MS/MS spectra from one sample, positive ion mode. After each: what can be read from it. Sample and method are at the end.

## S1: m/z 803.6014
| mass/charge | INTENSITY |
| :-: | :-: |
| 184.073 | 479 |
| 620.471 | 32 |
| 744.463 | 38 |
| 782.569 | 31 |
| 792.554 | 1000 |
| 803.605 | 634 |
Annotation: Unknown. RT 5.9 min.

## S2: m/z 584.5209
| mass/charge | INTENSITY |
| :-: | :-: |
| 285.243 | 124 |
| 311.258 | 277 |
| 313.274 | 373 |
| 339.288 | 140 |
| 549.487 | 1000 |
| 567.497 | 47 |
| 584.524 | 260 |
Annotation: Ion C35H70NO5+, likely [M+NH4]+ of C35H66O5; structure open. Likely class: Glycerolipids. Confidence 1.00. RT 7.6 min.
Peaks:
  584.524: C35H70NO5+ (precursor)
  567.497: C35H67O5+ loss of NH3
  549.487: C35H65O4+ loss of H2O + NH3
  339.288: C21H39O3+
  313.274: C19H37O3+
  311.258: C19H35O3+
  285.243: C17H33O3+

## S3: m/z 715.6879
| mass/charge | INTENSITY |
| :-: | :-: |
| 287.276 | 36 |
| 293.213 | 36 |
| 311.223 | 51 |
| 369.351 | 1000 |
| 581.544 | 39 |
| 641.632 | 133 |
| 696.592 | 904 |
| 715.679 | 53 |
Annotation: Unassigned. RT 9.3 min.

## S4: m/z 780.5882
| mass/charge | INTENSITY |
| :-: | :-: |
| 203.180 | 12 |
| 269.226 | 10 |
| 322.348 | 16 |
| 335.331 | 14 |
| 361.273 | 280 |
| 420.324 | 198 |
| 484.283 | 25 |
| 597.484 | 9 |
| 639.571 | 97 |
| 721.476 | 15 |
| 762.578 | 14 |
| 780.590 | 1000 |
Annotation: Ion C45H83NO7P+, likely [M+H]+ of C45H82NO7P; structure open. Likely class: Glycerophospholipids. Confidence 1.00. RT 7.9 min.
Peaks:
  780.590: C45H83NO7P+ (precursor)
  762.578: C45H81NO6P+ loss of H2O
  639.571: C43H75O3+ loss of C2H8NO4P
  484.283: C25H43NO6P+
  361.273: C23H37O3+
  335.331: C23H43O+
  322.348: C22H44N+
  203.180: C15H23+

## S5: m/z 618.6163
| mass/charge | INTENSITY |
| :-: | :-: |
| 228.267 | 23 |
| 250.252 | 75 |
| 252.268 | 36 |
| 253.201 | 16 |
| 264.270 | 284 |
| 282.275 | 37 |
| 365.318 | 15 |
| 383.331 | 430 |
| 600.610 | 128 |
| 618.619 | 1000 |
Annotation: Cer 18:1;O2/23:0, C41H81NO3, [M+H-H2O]+; ceramide by its class-specific fragments. Double-bond positions are not determined. RT 8.8 min.
Peaks:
  618.619: C41H80NO2+ (precursor)
  600.610: C41H78NO+ loss of H2O
  264.270: C18H34N+
  252.268: C17H34N+
  250.252: C17H32N+
  228.267: C15H34N+

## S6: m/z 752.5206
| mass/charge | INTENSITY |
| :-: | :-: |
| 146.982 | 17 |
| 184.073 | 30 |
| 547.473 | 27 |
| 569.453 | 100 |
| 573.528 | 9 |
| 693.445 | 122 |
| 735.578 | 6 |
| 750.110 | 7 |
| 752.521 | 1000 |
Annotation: Ion C40H76NNaO8P+, likely [M+Na]+ of C40H76NO8P; structure open. Confidence 0.97. RT 5.7 min.
Peaks:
  752.521: C40H76NNaO8P+ (precursor)
  693.445: C37H67NaO8P+ loss of C3H9N
  573.528: C38H69O3+ loss of C2H7NNaO5P
  146.982: C2H5NaO4P+

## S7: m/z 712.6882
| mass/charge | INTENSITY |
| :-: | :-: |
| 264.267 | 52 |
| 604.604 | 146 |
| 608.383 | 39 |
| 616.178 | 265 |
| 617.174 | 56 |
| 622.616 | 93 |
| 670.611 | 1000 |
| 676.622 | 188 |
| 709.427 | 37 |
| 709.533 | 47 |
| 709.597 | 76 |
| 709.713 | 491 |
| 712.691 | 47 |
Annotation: No confident match or formula. RT 8.5 min.

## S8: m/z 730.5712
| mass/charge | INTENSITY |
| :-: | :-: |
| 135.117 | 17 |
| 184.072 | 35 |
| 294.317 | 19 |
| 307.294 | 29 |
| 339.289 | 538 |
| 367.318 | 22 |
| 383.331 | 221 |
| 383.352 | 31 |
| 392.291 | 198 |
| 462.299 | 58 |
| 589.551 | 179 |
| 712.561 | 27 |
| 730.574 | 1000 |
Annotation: Ion formula C41H81NO7P+; adduct and structure open. Likely class: Glycerophospholipids. Confidence 1.00. RT 7.8 min.
Peaks:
  730.574: C41H81NO7P+ (precursor)
  712.561: C41H79NO6P+ loss of H2O
  462.299: C23H45NO6P+
  392.291: C20H43NO4P+
  383.352: C24H47O3+
  383.331: C27H43O+
  367.318: C23H43O3+
  339.289: C21H39O3+

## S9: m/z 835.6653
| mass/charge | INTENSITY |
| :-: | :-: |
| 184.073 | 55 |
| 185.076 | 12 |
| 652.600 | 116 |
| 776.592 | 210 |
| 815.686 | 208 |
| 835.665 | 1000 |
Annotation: [M+Na]+ of SM 42:2;O2, C47H93N2O6P. Confidence 0.90. RT 7.8 min.
Peaks:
  835.665: C47H93N2NaO6P+ (precursor)
  776.592: C44H84NNaO6P+ loss of C3H9N

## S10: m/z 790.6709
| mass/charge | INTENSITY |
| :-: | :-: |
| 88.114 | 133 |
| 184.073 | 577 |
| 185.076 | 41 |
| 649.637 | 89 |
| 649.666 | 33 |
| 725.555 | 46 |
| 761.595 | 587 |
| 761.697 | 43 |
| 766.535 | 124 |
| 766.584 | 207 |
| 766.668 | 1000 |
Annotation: ether phosphatidylcholine; PC O-37:0; C45H92NO7P; [M+H]+. RT 8.9 min.
Peaks:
  184.073: C5H15NO4P+

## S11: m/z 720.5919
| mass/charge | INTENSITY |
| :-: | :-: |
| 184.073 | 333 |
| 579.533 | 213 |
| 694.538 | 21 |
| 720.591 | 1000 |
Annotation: ether phosphatidylcholine; PC O-32:0; C40H82NO7P; [M+H]+. RT 7.0 min.
Peaks:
  720.591: C40H83NO7P+ (precursor)
  579.533: C37H71O4+ loss of C3H12NO3P
  184.073: C5H15NO4P+

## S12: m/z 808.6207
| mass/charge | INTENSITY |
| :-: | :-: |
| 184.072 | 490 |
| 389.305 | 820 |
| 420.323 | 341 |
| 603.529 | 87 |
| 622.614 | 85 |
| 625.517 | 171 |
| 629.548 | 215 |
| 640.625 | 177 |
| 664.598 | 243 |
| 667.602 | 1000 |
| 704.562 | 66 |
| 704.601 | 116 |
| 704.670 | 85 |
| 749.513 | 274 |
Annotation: Ion formula C47H87NO7P+; adduct and structure open. Likely class: Glycerophospholipids. Confidence 0.99. RT 8.2 min.
Peaks:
  667.602: C45H79O3+ loss of C2H8NO4P
  640.625: C40H82NO4+ loss of C7H5O3P
  629.548: C41H73O4+ loss of C6H14NO3P
  622.614: C40H80NO3+ loss of C7H7O4P
  389.305: C25H41O3+
  184.072: C5H15NO4P+

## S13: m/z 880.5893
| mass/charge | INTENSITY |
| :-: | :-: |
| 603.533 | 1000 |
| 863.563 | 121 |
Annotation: [M+NH4]+ of PI 36:2, C45H83O13P (rule-based lipid annotation). Only the total of carbons and double bonds is known. RT 5.9 min.
Peaks:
  863.563: C45H84O13P+ loss of NH3
  603.533: C39H71O4+

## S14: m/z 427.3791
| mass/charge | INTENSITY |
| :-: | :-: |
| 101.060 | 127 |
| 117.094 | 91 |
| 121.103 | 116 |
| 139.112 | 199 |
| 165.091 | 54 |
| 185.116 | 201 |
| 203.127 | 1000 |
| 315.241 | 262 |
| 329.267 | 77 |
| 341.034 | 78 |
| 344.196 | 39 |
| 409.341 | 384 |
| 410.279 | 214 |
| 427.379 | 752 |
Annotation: Ion formula C26H51O4+; adduct and structure open. Likely class: Fatty Acyls. Confidence 0.97. RT 5.6 min.
Possible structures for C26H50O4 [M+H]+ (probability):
  Dioctyl sebacate, CCCCCCCCOC(=O)CCCCCCCCC(=O)OCCCCCCCC, p=0.30
  bis (2ethylhexyl) sebacate, CCCCC(CC)COC(=O)CCCCCCCCC(=O)OCC(CC)CCCC, p=0.10
  something else, p=0.60
Peaks:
  427.379: C26H51O4+ (precursor)
  329.267: C19H37O4+ loss of C7H14
  203.127: C10H19O4+
  165.091: C10H13O2+
  139.112: C9H15O+
  101.060: C5H9O2+

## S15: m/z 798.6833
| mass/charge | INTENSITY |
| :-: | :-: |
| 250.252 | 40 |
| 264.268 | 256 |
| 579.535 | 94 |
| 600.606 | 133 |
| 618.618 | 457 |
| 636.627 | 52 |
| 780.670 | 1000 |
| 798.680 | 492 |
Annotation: Ion formula C47H92NO8+; adduct and structure open. Likely class: Sphingolipids. Confidence 1.00. RT 8.2 min.
Peaks:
  798.680: C47H92NO8+ (precursor)
  780.670: C47H90NO7+ loss of H2O
  636.627: C41H82NO3+ loss of C6H10O5
  618.618: C41H80NO2+ loss of C6H12O6
  600.606: C41H78NO+ loss of C6H14O7
  579.535: C37H71O4+
  264.268: C18H34N+

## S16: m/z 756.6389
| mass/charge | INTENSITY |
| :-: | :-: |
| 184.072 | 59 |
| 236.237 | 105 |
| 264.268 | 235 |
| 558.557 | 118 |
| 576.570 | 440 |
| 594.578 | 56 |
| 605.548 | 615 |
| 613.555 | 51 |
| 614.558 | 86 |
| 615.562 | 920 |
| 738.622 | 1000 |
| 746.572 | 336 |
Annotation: Ion C44H86NO8+, likely [M+H]+ of C44H85NO8; structure open. Confidence 0.95. RT 7.5 min.
Peaks:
  738.622: C44H84NO7+ loss of H2O
  613.555: C41H73O3+ loss of C3H13NO5
  605.548: C39H73O4+ loss of C5H13NO4
  594.578: C38H76NO3+ loss of C6H10O5
  576.570: C38H74NO2+ loss of C6H12O6
  558.557: C38H72NO+ loss of C6H14O7
  264.268: C18H34N+
  236.237: C16H30N+

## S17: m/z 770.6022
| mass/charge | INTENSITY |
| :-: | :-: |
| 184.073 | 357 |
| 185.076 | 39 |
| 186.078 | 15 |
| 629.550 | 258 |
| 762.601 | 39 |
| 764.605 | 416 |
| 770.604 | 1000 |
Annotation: ether phosphatidylcholine; PC O-36:3; C44H84NO7P; [M+H]+. RT 7.3 min.
Peaks:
  770.604: C44H85NO7P+ (precursor)
  629.550: C41H73O4+ loss of C3H12NO3P
  184.073: C5H15NO4P+

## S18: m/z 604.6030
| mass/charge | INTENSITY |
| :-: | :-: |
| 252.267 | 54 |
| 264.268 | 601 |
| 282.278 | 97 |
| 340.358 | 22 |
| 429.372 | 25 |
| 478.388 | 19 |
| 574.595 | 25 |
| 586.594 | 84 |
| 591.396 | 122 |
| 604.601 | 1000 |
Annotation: Ion formula C40H78NO2+; adduct and structure open. Likely class: Sphingolipids. Confidence 1.00. RT 8.5 min.
Peaks:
  604.601: C40H78NO2+ (precursor)
  586.594: C40H76NO+ loss of H2O
  574.595: C39H76NO+ loss of CH2O
  282.278: C18H36NO+
  264.268: C18H34N+
  252.267: C17H34N+

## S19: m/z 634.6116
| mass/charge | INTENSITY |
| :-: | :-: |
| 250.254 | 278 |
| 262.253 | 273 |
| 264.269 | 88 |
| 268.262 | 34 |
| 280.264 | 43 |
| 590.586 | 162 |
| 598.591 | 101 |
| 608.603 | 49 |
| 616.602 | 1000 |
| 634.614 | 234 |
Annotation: Ion formula C41H80NO3+; adduct and structure open. Likely class: Sphingolipids. Confidence 1.00. RT 8.4 min.
Peaks:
  634.614: C41H80NO3+ (precursor)
  616.602: C41H78NO2+ loss of H2O
  608.603: C39H78NO3+ loss of C2H2
  598.591: C41H76NO+ loss of 2 H2O
  590.586: C39H76NO2+ loss of C2H4O
  280.264: C18H34NO+
  264.269: C18H34N+
  262.253: C18H32N+
  250.254: C17H32N+

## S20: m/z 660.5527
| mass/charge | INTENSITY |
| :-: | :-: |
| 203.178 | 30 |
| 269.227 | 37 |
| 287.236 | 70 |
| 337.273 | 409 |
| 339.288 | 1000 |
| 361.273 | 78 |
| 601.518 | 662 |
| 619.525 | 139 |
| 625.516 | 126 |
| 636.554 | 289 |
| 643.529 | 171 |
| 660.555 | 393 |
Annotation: Ion formula C41H74NO5+; adduct and structure open. Likely class: Glycerolipids. Confidence 1.00. RT 7.7 min.
Peaks:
  660.555: C41H74NO5+ (precursor)
  643.529: C41H71O5+ loss of NH3
  625.516: C41H69O4+ loss of H2O + NH3
  601.518: C39H69O4+ loss of C2H5NO
  361.273: C23H37O3+
  339.288: C21H39O3+
  337.273: C21H37O3+
  287.236: C20H31O+

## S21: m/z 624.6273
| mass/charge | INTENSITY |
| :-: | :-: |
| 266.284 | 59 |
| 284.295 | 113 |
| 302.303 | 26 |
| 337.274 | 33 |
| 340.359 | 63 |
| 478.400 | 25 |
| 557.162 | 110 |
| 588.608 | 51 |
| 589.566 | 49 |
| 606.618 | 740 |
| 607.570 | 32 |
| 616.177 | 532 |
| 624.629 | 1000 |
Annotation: Ion C40H82NO3+, likely [M+H]+ of C40H81NO3; structure open. Likely class: Sphingolipids. Confidence 0.99. RT 8.6 min.
Peaks:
  624.629: C40H82NO3+ (precursor)
  606.618: C40H80NO2+ loss of H2O
  588.608: C40H78NO+ loss of 2 H2O
  340.359: C22H46NO+
  284.295: C18H38NO+
  266.284: C18H36N+

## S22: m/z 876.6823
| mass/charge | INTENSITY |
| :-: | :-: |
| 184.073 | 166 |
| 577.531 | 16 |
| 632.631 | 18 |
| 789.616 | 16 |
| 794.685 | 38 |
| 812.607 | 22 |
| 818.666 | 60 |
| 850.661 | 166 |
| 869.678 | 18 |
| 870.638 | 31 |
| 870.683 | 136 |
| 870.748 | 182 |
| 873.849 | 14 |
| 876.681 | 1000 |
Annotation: [M+H]+ of PC O-44:6, C52H94NO7P (rule-based lipid annotation). RT 8.5 min.
Peaks:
  876.681: C52H95NO7P+ (precursor)
  789.616: C48H86O6P+ loss of C4H9NO
  184.073: C5H15NO4P+

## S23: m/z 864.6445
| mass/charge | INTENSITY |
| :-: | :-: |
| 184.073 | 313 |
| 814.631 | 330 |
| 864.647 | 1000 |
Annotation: Level 3: PC 42:5 | C50H90NO8P | [M+H]+. Sum composition; the individual chains are not resolved. RT 7.6 min.
Peaks:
  864.647: C50H91NO8P+ (precursor)
  814.631: C46H89NO8P+ loss of C4H2
  184.073: C5H15NO4P+

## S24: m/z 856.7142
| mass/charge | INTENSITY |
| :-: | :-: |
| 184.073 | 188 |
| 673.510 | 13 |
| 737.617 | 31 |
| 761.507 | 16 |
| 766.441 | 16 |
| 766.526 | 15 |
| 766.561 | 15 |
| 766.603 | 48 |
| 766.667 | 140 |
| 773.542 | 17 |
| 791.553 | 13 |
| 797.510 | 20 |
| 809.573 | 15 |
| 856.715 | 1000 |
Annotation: Lipid: PC O-42:2 (C50H98NO7P, [M+H]+). RT 9.1 min.
Peaks:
  856.715: C50H99NO7P+ (precursor)
  184.073: C5H15NO4P+

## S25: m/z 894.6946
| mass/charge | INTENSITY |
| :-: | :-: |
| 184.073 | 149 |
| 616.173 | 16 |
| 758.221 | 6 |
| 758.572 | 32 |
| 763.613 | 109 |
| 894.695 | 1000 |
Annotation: [M+H]+ of PC 44:4, C52H96NO8P (rule-based lipid annotation). RT 8.7 min.
Peaks:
  894.695: C52H97NO8P+ (precursor)
  758.572: C42H81NO8P+ loss of C10H16
  184.073: C5H15NO4P+

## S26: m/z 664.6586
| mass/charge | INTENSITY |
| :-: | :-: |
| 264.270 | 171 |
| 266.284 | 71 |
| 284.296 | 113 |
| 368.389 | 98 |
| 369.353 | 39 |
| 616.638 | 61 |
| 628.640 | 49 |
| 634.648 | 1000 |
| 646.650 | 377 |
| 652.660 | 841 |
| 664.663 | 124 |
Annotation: Ion formula C43H86NO3+; adduct and structure open. Likely class: Sphingolipids. Confidence 1.00. RT 9.1 min.
Peaks:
  664.663: C43H86NO3+ (precursor)
  646.650: C43H84NO2+ loss of H2O
  634.648: C42H84NO2+ loss of CH2O
  628.640: C43H82NO+ loss of 2 H2O
  616.638: C42H82NO+ loss of CH4O2
  368.389: C24H50NO+
  284.296: C18H38NO+
  266.284: C18H36N+
  264.270: C18H34N+

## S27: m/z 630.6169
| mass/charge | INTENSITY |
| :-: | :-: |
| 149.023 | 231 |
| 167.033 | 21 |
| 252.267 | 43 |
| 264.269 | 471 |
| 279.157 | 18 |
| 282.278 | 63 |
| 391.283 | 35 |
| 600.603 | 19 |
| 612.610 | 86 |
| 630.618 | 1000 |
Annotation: Ion formula C42H80NO2+; adduct and structure open. Likely class: Sphingolipids. Confidence 1.00. RT 8.5 min.
Peaks:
  630.618: C42H80NO2+ (precursor)
  612.610: C42H78NO+ loss of H2O
  600.603: C41H78NO+ loss of CH2O
  282.278: C18H36NO+
  264.269: C18H34N+
  252.267: C17H34N+

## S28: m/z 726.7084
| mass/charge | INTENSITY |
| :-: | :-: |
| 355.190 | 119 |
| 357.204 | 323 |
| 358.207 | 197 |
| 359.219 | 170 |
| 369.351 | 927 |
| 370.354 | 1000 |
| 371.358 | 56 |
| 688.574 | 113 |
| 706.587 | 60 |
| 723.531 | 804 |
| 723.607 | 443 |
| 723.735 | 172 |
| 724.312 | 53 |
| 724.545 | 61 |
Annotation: [M+NH4]+ of CE 22:0, C49H88O2 (rule-based lipid annotation). The spectrum gives chain length, not branching or attachment site. RT 8.8 min.
Peaks:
  369.351: C27H45+

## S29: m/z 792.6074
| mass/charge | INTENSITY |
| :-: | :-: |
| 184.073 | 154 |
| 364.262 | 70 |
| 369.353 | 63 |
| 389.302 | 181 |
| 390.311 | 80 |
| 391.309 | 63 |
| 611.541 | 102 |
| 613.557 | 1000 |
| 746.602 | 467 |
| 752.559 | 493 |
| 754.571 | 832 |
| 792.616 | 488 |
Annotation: Unknown. RT 7.2 min.

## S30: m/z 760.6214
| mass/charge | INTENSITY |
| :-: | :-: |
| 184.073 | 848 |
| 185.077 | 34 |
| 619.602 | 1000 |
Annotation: Ion formula C43H87NO7P+; adduct and structure open. Likely class: Glycerophospholipids. Confidence 0.96. RT 8.4 min.
Peaks:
  619.602: C41H79O3+ loss of C2H8NO4P
  184.073: C5H15NO4P+

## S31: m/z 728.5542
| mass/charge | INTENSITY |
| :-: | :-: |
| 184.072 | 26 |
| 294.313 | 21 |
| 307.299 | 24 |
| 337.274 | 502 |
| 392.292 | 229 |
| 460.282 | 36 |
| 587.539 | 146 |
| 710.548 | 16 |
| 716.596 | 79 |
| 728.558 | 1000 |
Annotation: Ion formula C41H79NO7P+; adduct and structure open. Confidence 0.99. RT 7.4 min.
Peaks:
  728.558: C41H79NO7P+ (precursor)
  587.539: C39H71O3+ loss of C2H8NO4P
  460.282: C23H43NO6P+
  337.274: C21H37O3+
  307.299: C21H39O+
  294.313: C20H40N+
  184.072: C5H15NO4P+

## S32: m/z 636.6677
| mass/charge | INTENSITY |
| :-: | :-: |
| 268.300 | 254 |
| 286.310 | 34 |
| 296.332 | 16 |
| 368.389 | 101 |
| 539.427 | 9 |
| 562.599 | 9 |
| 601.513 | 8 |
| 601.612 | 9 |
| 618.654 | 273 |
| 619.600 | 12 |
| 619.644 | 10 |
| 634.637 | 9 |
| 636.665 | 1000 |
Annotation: Ion formula C42H86NO2+; adduct and structure open. Confidence 1.00. RT 9.4 min.
Peaks:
  636.665: C42H86NO2+ (precursor)
  618.654: C42H84NO+ loss of H2O
  368.389: C24H50NO+
  296.332: C20H42N+
  286.310: C18H40NO+
  268.300: C18H38N+

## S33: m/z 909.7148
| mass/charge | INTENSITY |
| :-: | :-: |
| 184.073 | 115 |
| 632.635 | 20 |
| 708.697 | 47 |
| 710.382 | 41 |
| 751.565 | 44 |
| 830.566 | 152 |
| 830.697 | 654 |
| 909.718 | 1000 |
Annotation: Tentative composition C55H98NaO8+. RT 9.0 min.

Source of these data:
Organism: Mus musculus
Treatment: maternal control diet, no BPA
Material: plasma
Time: 10 months
Dataset: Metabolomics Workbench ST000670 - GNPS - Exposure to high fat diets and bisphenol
